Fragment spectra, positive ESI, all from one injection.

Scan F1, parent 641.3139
641.3146 1.000 [C30H50NaO13+ precursor]
323.1466 0.517 [C15H24NaO6+]
223.0943 0.396 [C10H16NaO4+]
341.1573 0.246 [C15H26NaO7+]
423.1992 0.221 [C20H32NaO8+]
241.1047 0.180 [C10H18NaO5+]
441.2099 0.144 [C20H34NaO9+]
523.2515 0.109 [C25H40NaO10+]
541.2613 0.098 [C25H42NaO11+]
123.0419 0.021 [C5H8NaO2+]
141.0522 0.018
Result: Ion C30H50NaO13+, likely [M+Na]+ of C30H50O13; structure open. Elutes at 9.2 min.

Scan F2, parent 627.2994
627.2996 1.000 [C29H48NaO13+ precursor]
309.1313 0.286 [C14H22NaO6+]
409.1840 0.193 [C19H30NaO8+]
223.0945 0.191 [C10H16NaO4+]
209.0789 0.148 [C9H14NaO4+]
323.1468 0.138 [C15H24NaO6+]
241.1050 0.131 [C10H18NaO5+]
341.1576 0.118 [C15H26NaO7+]
427.1948 0.109
509.2369 0.105
527.2475 0.079
327.1423 0.078 [C14H24NaO7+]
441.2086 0.035 [C20H34NaO9+]
423.1997 0.028 [C20H32NaO8+]
227.0897 0.023 [C9H16NaO5+]
141.0524 0.016 [C5H10NaO3+]
123.0418 0.014 [C5H8NaO2+]
427.1397 0.008
Result: Ion C29H48NaO13+, likely [M+Na]+ of C29H48O13; structure open. Elutes at 8.9 min.

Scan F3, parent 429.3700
129.1022 1.000 [C6H13N2O+]
429.3699 0.596 [C24H49N2O4+ precursor]
83.0493 0.331 [C5H7O+]
84.0810 0.312 [C5H10N+]
152.1072 0.276 [C9H14NO+]
116.0707 0.229 [C5H10NO2+]
147.1129 0.150 [C6H15N2O2+]
411.3585 0.096 [C24H47N2O3+ (loss of H2O)]
393.3480 0.067 [C24H45N2O2+ (loss of 2 H2O)]
278.2230 0.063
155.0819 0.053 [C7H11N2O2+]
111.0916 0.042 [C6H11N2+]
375.3387 0.042 [C24H43N2O+ (loss of 3 H2O)]
130.0867 0.034
380.3184 0.031
398.3287 0.025
158.0811 0.024
Result: Ion C24H49N2O4+, likely [M+H]+ of C24H48N2O4; structure open. Elutes at 9.2 min.
Possible structures for C24H48N2O4 [M+H]+ (probability): CCCCCCCCCCCCCCCC(O)CC(=O)NC(CCCCN)C(=O)O (in silico) (17%); CCCCCCCCCCCCCCCCC(O)CC(=O)NC(CCCN)C(=O)O (in silico) (4%); other (79%)

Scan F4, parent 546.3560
184.0734 1.000 [C5H15NO4P+]
104.1070 0.783 [C5H14NO+]
86.0966 0.189 [C5H12N+]
546.3561 0.188 [C28H53NO7P+ precursor]
124.9999 0.081 [C2H6O4P+]
528.3452 0.073 [C28H51NO6P+ (loss of H2O)]
Result: [M+H]+ of LPC 20:3, C28H52NO7P (rule-based lipid annotation). The chain is known only by its carbons and double bonds. Elutes at 9.2 min.

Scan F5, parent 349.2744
331.2635 1.000 [C22H35O2+ (loss of H2O)]
303.2687 0.214 [C21H35O+ (loss of CH2O2)]
191.1428 0.091 [C13H19O+]
349.2739 0.088 [C22H37O3+ precursor]
133.1015 0.076 [C10H13+]
135.0805 0.051 [C9H11O+]
107.0858 0.045 [C8H11+]
135.1168 0.042 [C10H15+]
149.0963 0.041 [C10H13O+]
95.0856 0.039
163.1487 0.036
119.0857 0.036
175.1483 0.036
177.1273 0.036
121.1015 0.035
147.1172 0.033
81.0701 0.033
159.1163 0.030
Result: Ion formula C22H37O3+; adduct and structure open. Elutes at 9.1 min.
Possible structures for C22H36O3 [M+H]+ (probability): CC=Cc1oc(CCCCCCCCCCCCC(=O)O)c(C)c1C (in silico) (6%); CCCC=Cc1oc(CCCCCCCCCCC(=O)O)c(C)c1C (6%); other (88%)

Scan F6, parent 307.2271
165.1276 1.000 [C11H17O+]
307.2271 0.977 [C19H31O3+ precursor]
289.2165 0.396 [C19H29O2+ (loss of H2O)]
109.0650 0.206 [C7H9O+]
261.2213 0.141 [C18H29O+ (loss of CH2O2)]
251.1650 0.095 [C15H23O3+ (loss of C4H8)]
95.0856 0.090 [C7H11+]
177.1274 0.078 [C12H17O+]
107.0855 0.073 [C8H11+]
99.0806 0.070 [C6H11O+]
81.0702 0.069 [C6H9+]
191.1431 0.064 [C13H19O+]
119.0859 0.063 [C9H11+]
93.0700 0.055 [C7H9+]
105.0700 0.054 [C8H9+]
163.1123 0.048 [C11H15O+]
95.0492 0.045 [C6H7O+]
266.1402 0.044
Result: Ion formula C19H31O3+; adduct and structure open. Elutes at 9.1 min.

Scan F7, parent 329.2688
121.1013 1.000 [C9H13+]
219.2111 0.879 [C16H27+]
135.1169 0.771 [C10H15+]
311.2584 0.673 [C19H35O3+ (loss of H2O)]
237.2216 0.659 [C16H29O+ (loss of C3H8O3)]
81.0701 0.611 [C6H9+]
95.0857 0.541 [C7H11+]
83.0858 0.498 [C6H11+]
97.1013 0.361 [C7H13+]
149.1327 0.349 [C11H17+]
107.0856 0.337 [C8H11+]
93.0701 0.330 [C7H9+]
123.1169 0.292 [C9H15+]
109.1013 0.290 [C8H13+]
137.1327 0.225 [C10H17+]
97.0649 0.208 [C6H9O+]
79.0545 0.165 [C6H7+]
163.1482 0.163 [C12H19+]
Result: Ion formula C19H37O4+; adduct and structure open. Class: Glycerolipids. Elutes at 9.1 min.

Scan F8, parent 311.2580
311.2581 1.000 [C19H35O3+ precursor]
81.0701 0.380 [C6H9+]
83.0857 0.375 [C6H11+]
95.0856 0.317 [C7H11+]
121.1012 0.297 [C9H13+]
97.1012 0.272 [C7H13+]
135.1168 0.253 [C10H15+]
237.2213 0.187 [C16H29O+ (loss of C3H6O2)]
109.1012 0.163 [C8H13+]
93.0700 0.157 [C7H9+]
219.2108 0.144 [C16H27+ (loss of C3H8O3)]
107.0856 0.127 [C8H11+]
123.1168 0.119 [C9H15+]
149.1326 0.117 [C11H17+]
97.0649 0.081 [C6H9O+]
79.0544 0.078 [C6H7+]
137.1324 0.071 [C10H17+]
111.1168 0.070 [C8H15+]
Result: Ion formula C19H35O3+; adduct and structure open. Elutes at 9.2 min.

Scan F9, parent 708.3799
83.0493 1.000 [C5H7O+]
101.0598 0.329 [C5H9O2+]
169.0860 0.254 [C9H13O3+]
183.1017 0.156 [C10H15O3+]
187.0965 0.072 [C9H15O4+]
155.0704 0.054 [C8H11O3+]
201.1122 0.044 [C10H17O4+]
287.1490 0.039
87.0443 0.039
273.1333 0.037
269.1385 0.035
Result: Ion C33H58NO15+, likely [M+NH4]+ of C33H54O15; structure open. Class: Carboxylic acids and derivatives. Elutes at 9.2 min.

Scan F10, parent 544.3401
184.0736 1.000 [C5H15NO4P+]
104.1071 0.278 [C5H14NO+]
86.0966 0.122 [C5H12N+]
544.3405 0.085 [C28H51NO7P+ precursor]
124.9999 0.074 [C2H6O4P+]
526.3306 0.033
Result: lysophosphatidylcholine; LPC 20:4; C28H50NO7P; [M+H]+. Double-bond position and branching are not determined. Elutes at 9.0 min.

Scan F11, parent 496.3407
184.0734 1.000 [C5H15NO4P+]
104.1070 0.836 [C5H14NO+]
496.3421 0.260 [C24H51NO7P+ precursor]
86.0966 0.177 [C5H12N+]
299.2583 0.164 [C18H35O3+]
478.3294 0.094 [C24H49NO6P+ (loss of H2O)]
124.9998 0.068 [C2H6O4P+]
95.0856 0.035
313.2741 0.029
81.0702 0.023
317.2685 0.021
Result: Level 3: LPC 16:0 | C24H50NO7P | [M+H]+. The spectrum gives chain length, not branching or attachment site. Elutes at 9.2 min.

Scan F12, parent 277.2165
93.0700 1.000 [C7H9+]
135.1170 0.800 [C10H15+]
121.1013 0.728 [C9H13+]
277.2167 0.664 [C18H29O2+ precursor]
107.0857 0.620 [C8H11+]
79.0546 0.483 [C6H7+]
81.0701 0.327 [C6H9+]
149.1327 0.314 [C11H17+]
95.0857 0.280 [C7H11+]
133.1014 0.205 [C10H13+]
91.0543 0.192 [C7H7+]
109.1013 0.182 [C8H13+]
119.0855 0.144 [C9H11+]
105.0700 0.131 [C8H9+]
147.1170 0.125 [C11H15+]
163.1483 0.107 [C12H19+]
83.0857 0.098 [C6H11+]
161.1327 0.086 [C12H17+]
Result: Ion formula C18H29O2+; adduct and structure open. Elutes at 9.0 min.

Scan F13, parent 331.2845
313.2739 1.000 [C19H37O3+ (loss of H2O)]
268.1625 0.950
95.0857 0.828 [C7H11+]
81.0702 0.524 [C6H9+]
83.0858 0.486 [C6H11+]
85.1014 0.486 [C6H13+]
109.1013 0.437 [C8H13+]
250.1520 0.396
97.1014 0.377 [C7H13+]
137.0600 0.297
239.2372 0.286 [C16H31O+ (loss of C3H8O3)]
138.0634 0.266
123.1169 0.229 [C9H15+]
267.1593 0.173
257.2478 0.151 [C16H33O2+ (loss of C3H6O2)]
282.1786 0.108
121.1016 0.100 [C9H13+]
111.1171 0.099 [C8H15+]
Result: Ion formula C19H39O4+; adduct and structure open. Elutes at 9.0 min.

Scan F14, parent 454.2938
313.2742 1.000 [C19H37O3+]
367.2823 0.770
351.2880 0.241
95.0857 0.073 [C7H11+]
282.2793 0.069 [C18H36NO+]
91.9052 0.040
97.1014 0.039
155.0105 0.038
83.0857 0.033
413.2666 0.029
109.1014 0.028
393.2424 0.026
436.2783 0.026
81.0702 0.024
140.0682 0.023
85.1015 0.023
142.0271 0.023
307.3236 0.021
Result: LPE 16:0, C21H44NO7P, [M+H]+; lysophosphatidylethanolamine by its class-specific fragments. Elutes at 9.1 min.

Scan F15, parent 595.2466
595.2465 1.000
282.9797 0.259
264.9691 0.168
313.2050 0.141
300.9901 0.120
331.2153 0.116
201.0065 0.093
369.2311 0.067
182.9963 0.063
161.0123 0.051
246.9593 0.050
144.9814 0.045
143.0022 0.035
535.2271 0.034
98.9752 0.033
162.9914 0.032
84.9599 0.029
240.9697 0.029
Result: Unassigned. Elutes at 9.0 min.

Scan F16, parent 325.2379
307.2269 1.000 [C19H31O3+ (loss of H2O)]
165.1275 0.508 [C11H17O+]
289.2163 0.506 [C19H29O2+ (loss of 2 H2O)]
261.2214 0.216 [C18H29O+ (loss of CH2O2 + H2O)]
181.1587 0.158 [C12H21O+]
99.0805 0.153 [C6H11O+]
109.0649 0.114 [C7H9O+]
81.0701 0.109 [C6H9+]
95.0856 0.097 [C7H11+]
251.1643 0.081 [C15H23O3+ (loss of C4H10O)]
279.2319 0.071 [C18H31O2+ (loss of CH2O2)]
139.1118 0.061 [C9H15O+]
107.0855 0.060 [C8H11+]
177.1274 0.058 [C12H17O+]
119.0857 0.053 [C9H11+]
93.0700 0.051 [C7H9+]
105.0699 0.050 [C8H9+]
191.1431 0.045 [C13H19O+]
Result: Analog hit: FA 18:2;O | [M+H]+ | delta +27.9949 | +CO. So [M+H]+ of C19H32O4. The formula is firmer than the structure. Elutes at 9.1 min.

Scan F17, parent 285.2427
285.2428 1.000 [C17H33O3+ precursor]
95.0857 0.235 [C7H11+]
85.1014 0.194 [C6H13+]
81.0701 0.132 [C6H9+]
109.1013 0.126 [C8H13+]
229.2162 0.085 [C14H29O2+ (loss of C3H4O)]
211.2057 0.079 [C14H27O+ (loss of C3H6O2)]
97.1013 0.067 [C7H13+]
83.0857 0.062 [C6H11+]
123.1170 0.057 [C9H15+]
111.1170 0.049 [C8H15+]
103.0754 0.037 [C5H11O2+]
137.1326 0.035 [C10H17+]
89.0597 0.029
244.1390 0.014
121.1012 0.009
83.0492 0.009
117.0911 0.009
Result: Ion formula C17H33O3+; adduct and structure open. Elutes at 9.0 min.

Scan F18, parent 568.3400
184.0735 1.000 [C5H15NO4P+]
104.1071 0.834 [C5H14NO+]
86.0966 0.210 [C5H12N+]
568.3401 0.158 [C30H51NO7P+ precursor]
124.9999 0.089 [C2H6O4P+]
550.3314 0.068 [C30H49NO6P+ (loss of H2O)]
Result: Fragments are those of a lysophosphatidylcholine. Mass fits LPC 22:6, C30H50NO7P, as [M+H]+. Elutes at 9.0 min.

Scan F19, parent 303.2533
285.2427 1.000 [C17H33O3+ (loss of H2O)]
95.0857 0.764 [C7H11+]
85.1014 0.512 [C6H13+]
211.2059 0.410 [C14H27O+ (loss of C3H8O3)]
81.0701 0.373 [C6H9+]
109.1013 0.370 [C8H13+]
97.1013 0.192 [C7H13+]
123.1170 0.183 [C9H15+]
83.0858 0.155 [C6H11+]
111.1169 0.155 [C8H15+]
229.2166 0.145 [C14H29O2+ (loss of C3H6O2)]
137.1326 0.118 [C10H17+]
193.1955 0.051 [C14H25+]
103.0755 0.039
75.0444 0.038 [C3H7O2+]
89.0597 0.036
151.1484 0.026
85.0649 0.022
Result: Tentative: MG 14:0 (C17H34O4, [M+H]+). Branching and the place of the chain on the backbone are not determined. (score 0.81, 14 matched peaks). Elutes at 9.0 min.

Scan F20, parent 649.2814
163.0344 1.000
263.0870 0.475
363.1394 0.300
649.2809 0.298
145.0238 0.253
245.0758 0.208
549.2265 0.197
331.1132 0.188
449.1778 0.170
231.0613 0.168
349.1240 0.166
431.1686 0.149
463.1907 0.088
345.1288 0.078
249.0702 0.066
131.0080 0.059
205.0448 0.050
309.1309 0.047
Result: No confident match or formula. Elutes at 8.9 min.

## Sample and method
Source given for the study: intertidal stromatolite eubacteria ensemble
MS platform: Q Exactive
Preparation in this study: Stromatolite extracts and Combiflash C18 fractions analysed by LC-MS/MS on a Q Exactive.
Sample: setting: intertidal pool; flag: 7; material: stromatolite
Title: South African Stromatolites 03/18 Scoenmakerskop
